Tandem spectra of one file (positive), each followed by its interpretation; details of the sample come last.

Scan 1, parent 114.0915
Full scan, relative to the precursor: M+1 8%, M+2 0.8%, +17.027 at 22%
55.0181 20 C3H3O+ (C3H9N lost)
55.0546 60 C4H7+ (C2H5NO lost)
67.0545 21 C5H7+ (CH5NO lost)
69.0703 110 C5H9+ (CH3NO lost)
70.0654 13 C4H8N+ (C2H4O lost)
72.0811 19 C4H10N+ (C2H2O lost)
79.0547 125 C6H7+ (H2O + NH3 lost)
84.0518 10
86.0970 21 C5H12N+ (CO lost)
96.0812 73 C6H10N+ (H2O lost)
97.0651 14 C6H9O+ (NH3 lost)
114.0918 999 C6H12NO+ (precursor)
Interpretation: The ion is C6H12NO+. Confidence 1.00. It comes off at 6.6 min. Energy setting: 35.

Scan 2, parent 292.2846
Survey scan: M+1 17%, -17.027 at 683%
57.0338 23
57.0702 435 C4H9+
59.0495 999 C3H7O+
69.0701 25
71.0859 478 C5H11+
85.1016 393 C6H13+
99.1171 24
117.0915 137 C6H13O2+
135.1022 80 C6H15O3+
Interpretation: Ion C16H38NO3+, likely [M+NH4]+ of C16H34O3; structure open. Confidence 0.95. It comes off at 6.6 min. Energy setting: 35.

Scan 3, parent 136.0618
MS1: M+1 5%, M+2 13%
65.9486 30
92.0245 32 C4H2N3+ (CH4N2 lost)
94.0403 36 C4H4N3+ (CH2N2 lost)
118.1035 29
119.0357 216 C5H3N4+ (NH3 lost)
136.0623 999 C5H6N5+ (precursor)
Interpretation: The ion is C5H6N5+. Possibly formed in the source. Confidence 1.00. It comes off at 6.6 min. Energy setting: 35.

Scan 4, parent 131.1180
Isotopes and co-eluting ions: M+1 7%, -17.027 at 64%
55.0546 31 C4H7+ (C2H8N2O lost)
60.0447 70 C2H6NO+ (C4H9N lost)
72.0448 110 C3H6NO+ (C3H9N lost)
72.0812 999 C4H10N+ from *CCCCN
114.0919 783 C6H12NO+ (NH3 lost)
131.1184 103 C6H15N2O+ (precursor)
Interpretation: Level 2: N-acetylputrescine | C6H14N2O | [M+H]+ | CC(=O)NCCCCN. It comes off at 6.6 min. Energy setting: 35.

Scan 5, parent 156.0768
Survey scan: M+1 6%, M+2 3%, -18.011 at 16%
56.0497 44 C3H6N+
58.9631 33
81.0451 34 C4H5N2+ from *Cc1cnc[nH]1
83.0608 245 C4H7N2+ from *Cc1cnc[nH]1
93.0452 162 C5H5N2+ (CH5NO2 lost)
95.0608 89 C5H7N2+ (CH3NO2 lost)
110.0717 999 C5H8N3+ histidine immonium
114.0917 54
152.9864 34
156.0770 118 C6H10N3O2+ (precursor)
Interpretation: [M+H]+ of histidine (C6H9N3O2); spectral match. NC(Cc1cnc[nH]1)C(=O)O. It comes off at 6.6 min. Energy setting: 35.

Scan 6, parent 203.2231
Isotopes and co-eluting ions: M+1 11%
51.0321 28
51.9847 24
58.0655 131 C3H8N+
70.0656 27 C4H8N+
72.0810 64 C4H10N+
84.0813 399 C5H10N+
86.8684 23
112.1126 999
129.1392 518 C7H17N2+ from *CCCCNCCCN
158.0310 30
203.2236 56 C10H27N4+ (precursor)
Interpretation: Putatively Spermine (C10H26N4, [M+H]+): NCCCNCCCCNCCCN. It comes off at 6.6 min. Energy setting: 35.

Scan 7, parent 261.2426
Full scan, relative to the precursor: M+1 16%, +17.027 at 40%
57.0703 249 C4H9+
59.0495 999 C3H7O+
60.0381 47
62.9392 45
69.9465 38
71.0642 42
71.0859 388 C5H11+
79.9459 40
85.1016 275 C6H13+
98.9844 128
103.0759 436 C5H11O2+
112.8963 82
114.0915 47
118.0187 38
Interpretation: Ion C15H33O3+, likely [M+H]+ of C15H32O3; structure open. Class: Organooxygen compounds. Confidence 0.96. It comes off at 6.6 min. Energy setting: 35.
Ranked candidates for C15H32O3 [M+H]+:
- 1-[2-(2-methoxyethoxy)ethoxy]decane, CCCCCCCCCCOCCOCCOC: 0.45
- none of these: 0.55

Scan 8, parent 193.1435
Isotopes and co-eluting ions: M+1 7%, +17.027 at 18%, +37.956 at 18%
57.0336 42 C3H5O+
57.0478 35
59.0495 999 C3H7O+
62.9400 31
156.0377 44
Interpretation: The ion is C9H21O4+. Confidence 0.98. It comes off at 6.6 min. Energy setting: 35.
Ranked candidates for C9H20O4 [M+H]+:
- 2-[2-(2-hydroxypropoxy)propoxy]propan-1-ol, CC(O)COC(C)COC(C)CO: 0.30
- 3-[3-(3-hydroxypropoxy)propoxy]propan-1-ol, OCCCOCCCOCCCO: 0.10
- CC(CO)OCCCOCCCO (in silico): 0.03
- none of these: 0.57

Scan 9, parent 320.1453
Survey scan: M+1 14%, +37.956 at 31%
59.0494 220 C3H7O+
67.9661 166
112.8960 266
128.0711 999 C6H10NO2+
191.1030 622 C7H15N2O4+
Interpretation: Ion C12H22N3O7+, likely [M+H]+ of C12H21N3O7; structure open. Confidence 0.97. It comes off at 6.6 min. Energy setting: 35.
Ranked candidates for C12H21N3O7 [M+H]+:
- gamma-glutamyl-meso-diaminopimelic acid, NC(CCCC(NC(=O)CCC(N)C(=O)O)C(=O)O)C(=O)O: 0.48
- none of these: 0.52

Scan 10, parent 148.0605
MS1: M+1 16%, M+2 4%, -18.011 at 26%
56.0497 152 C3H6N+ (C2H4O4 lost)
57.9887 50
58.0653 83 C3H8N+ (C2H2O4 lost)
65.0648 48
76.9473 46
79.0570 49
84.0449 999 C4H6NO+ (CH2O2 + H2O lost)
99.8527 52
102.0553 161 C4H8NO2+ (CH2O2 lost)
130.0503 122 C5H8NO3+ (H2O lost)
Interpretation: glutamic acid, NC(CCC(=O)O)C(=O)O; C5H9NO4, [M+H]+. No standard was run. Confidence 0.91. It comes off at 6.6 min. Energy setting: 35.
Ranked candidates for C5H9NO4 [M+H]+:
- glutamic acid, NC(CCC(=O)O)C(=O)O: 0.91
- none of these: 0.09

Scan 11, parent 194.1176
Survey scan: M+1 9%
58.0653 341 C3H8N+
59.0494 411 C3H7O+
60.0527 136
107.0497 593 C7H7O+ (C4H9NO lost)
132.9689 98
135.0446 999 C8H7O2+ (C3H9N lost)
149.9922 114
150.0023 134
150.0133 100
194.1184 722 C11H16NO2+ (precursor)
Interpretation: The ion is C11H16NO2+. Confidence 1.00. It comes off at 6.6 min. Energy setting: 35.

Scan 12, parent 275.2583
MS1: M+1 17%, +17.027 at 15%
57.0702 307 C4H9+
59.0495 999 C3H7O+
69.0701 44 C5H9+
71.0859 671 C5H11+
83.0858 33
85.1016 449 C6H13+
117.0912 49 C6H13O2+
135.1020 23
212.8523 27
Interpretation: Ion C16H35O3+, likely [M+H]+ of C16H34O3; structure open. Confidence 0.99. It comes off at 6.7 min. Energy setting: 35.
Ranked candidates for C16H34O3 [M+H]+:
- 1-(1-decoxypropan-2-yloxy)propan-2-ol, CCCCCCCCCCOCC(C)OCC(C)O: 0.11
- CC(C)CCCC(C)CCOCC(C)OCC(C)O (in silico): 0.08
- none of these: 0.81

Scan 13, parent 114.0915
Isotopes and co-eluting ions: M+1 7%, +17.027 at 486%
55.0180 22 C3H3O+ (C3H9N lost)
55.0546 115 C4H7+ (C2H5NO lost)
60.0448 57 C2H6NO+ (C4H6 lost)
67.0544 15 C5H7+ (CH5NO lost)
69.0703 78 C5H9+ (CH3NO lost)
72.0448 66 C3H6NO+ (C3H6 lost)
72.0812 184 C4H10N+ (C2H2O lost)
79.0546 89 C6H7+ (H2O + NH3 lost)
96.0813 44 C6H10N+ (H2O lost)
97.0652 18 C6H9O+ (NH3 lost)
114.0919 999 C6H12NO+ (precursor)
Interpretation: The ion is C6H12NO+. Confidence 1.00. It comes off at 6.7 min. Energy setting: 35.

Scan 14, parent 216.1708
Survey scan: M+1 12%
58.0654 29
72.0449 63 C3H6NO+
84.0811 29
100.0762 999 C5H10NO+
216.1715 232 C10H22N3O2+ (precursor)
Interpretation: The ion is C10H22N3O2+. Confidence 1.00. It comes off at 6.7 min. Energy setting: 35.

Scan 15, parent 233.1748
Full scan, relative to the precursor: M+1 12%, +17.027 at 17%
57.0339 999 C3H5O+
59.0495 320 C3H7O+
74.8913 76
115.0758 98 C6H11O2+
196.8788 94
Interpretation: Ion C12H25O4+, likely [M+H]+ of C12H24O4; structure open. Confidence 0.92. It comes off at 6.7 min. Energy setting: 35.

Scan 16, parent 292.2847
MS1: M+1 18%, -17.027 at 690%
57.0338 30
57.0703 475 C4H9+
59.0495 999 C3H7O+
71.0860 464 C5H11+
83.0858 38
85.1017 372 C6H13+
117.0916 137 C6H13O2+
135.1023 74 C6H15O3+
141.1646 22
Interpretation: Ion C16H38NO3+, likely [M+NH4]+ of C16H34O3; structure open. Confidence 0.95. It comes off at 6.7 min. Energy setting: 35.

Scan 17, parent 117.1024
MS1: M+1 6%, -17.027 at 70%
58.0655 140 C3H8N+ (C2H5NO lost)
72.0448 107 C3H6NO+ (C2H7N lost)
100.0762 999 C5H10NO+ (NH3 lost)
Interpretation: Ion C5H13N2O+, likely [M+H]+ of C5H12N2O; structure open. Class: Carboxylic acids and derivatives. Confidence 0.98. It comes off at 6.7 min. Energy setting: 35.
Ranked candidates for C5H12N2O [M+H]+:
- N-monoacetylalkane-alpha,omega-diamine, CC(=O)NCCCN: 0.36
- N-(3-aminopropyl)-N-methylformamide, CN(C=O)CCCN: 0.07
- none of these: 0.57

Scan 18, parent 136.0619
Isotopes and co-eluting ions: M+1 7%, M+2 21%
73.0197 52
92.0249 74 C4H2N3+ (CH4N2 lost)
94.0401 76 C4H4N3+ (CH2N2 lost)
119.0359 244 C5H3N4+ (NH3 lost)
128.1720 56
133.9552 53
136.0624 999 C5H6N5+ (precursor)
Interpretation: The ion is C5H6N5+. Possibly formed in the source. Confidence 1.00. It comes off at 6.7 min. Energy setting: 35.

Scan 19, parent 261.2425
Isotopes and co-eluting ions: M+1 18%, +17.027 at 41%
57.0703 372 C4H9+
59.0495 999 C3H7O+
71.0860 326 C5H11+
84.0811 39
85.0287 34
85.1016 201 C6H13+
87.0228 27
98.9846 50
103.0759 344 C5H11O2+
112.8962 60
114.0919 64
117.0225 27
121.0864 34
131.1184 108
138.0737 28
Interpretation: Ion C15H33O3+, likely [M+H]+ of C15H32O3; structure open. Class: Organooxygen compounds. Confidence 0.96. It comes off at 6.7 min. Energy setting: 35.
Ranked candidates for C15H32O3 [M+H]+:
- 1-[2-(2-methoxyethoxy)ethoxy]decane, CCCCCCCCCCOCCOCCOC: 0.45
- none of these: 0.55

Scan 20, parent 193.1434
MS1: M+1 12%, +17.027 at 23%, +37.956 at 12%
59.0495 999 C3H7O+
86.0494 41
109.1435 35
120.8713 37
Interpretation: The ion is C9H21O4+. Confidence 0.97. It comes off at 6.7 min. Energy setting: 35.

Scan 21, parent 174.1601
55.8959 67
58.0654 64 C3H8N+
77.9521 58
100.0762 999 C5H10NO+ (C3H10N2 lost)
132.0807 98
147.9124 66
174.1609 165 C8H20N3O+ (precursor)
Interpretation: Ion C8H20N3O+, likely [M+H]+ of C8H19N3O; structure open. Confidence 0.96. It comes off at 6.7 min. Energy setting: 35.
Ranked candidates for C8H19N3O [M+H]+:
- N-[3-(3-aminopropylamino)propyl]acetamide, CC(=O)NCCCNCCCN: 0.15
- none of these: 0.85

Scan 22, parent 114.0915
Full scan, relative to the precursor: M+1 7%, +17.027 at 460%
52.0796 9
55.0182 9 C3H3O+ (C3H9N lost)
55.0545 27 C4H7+ (C2H5NO lost)
60.0446 30 C2H6NO+ (C4H6 lost)
67.0546 20 C5H7+ (CH5NO lost)
68.0498 19 C4H6N+ (C2H6O lost)
69.0703 85 C5H9+ (CH3NO lost)
72.0447 21 C3H6NO+ (C3H6 lost)
72.0812 118 C4H10N+ (C2H2O lost)
79.0547 99 C6H7+ (H2O + NH3 lost)
95.0496 18
96.0813 57 C6H10N+ (H2O lost)
97.0650 17 C6H9O+ (NH3 lost)
114.0919 999 C6H12NO+ (precursor)
Interpretation: The ion is C6H12NO+. Confidence 1.00. It comes off at 6.7 min. Energy setting: 35.

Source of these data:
Organism or sample type: Vibrio cholerae
Instrument: Thermo Fusion Orbitrap
This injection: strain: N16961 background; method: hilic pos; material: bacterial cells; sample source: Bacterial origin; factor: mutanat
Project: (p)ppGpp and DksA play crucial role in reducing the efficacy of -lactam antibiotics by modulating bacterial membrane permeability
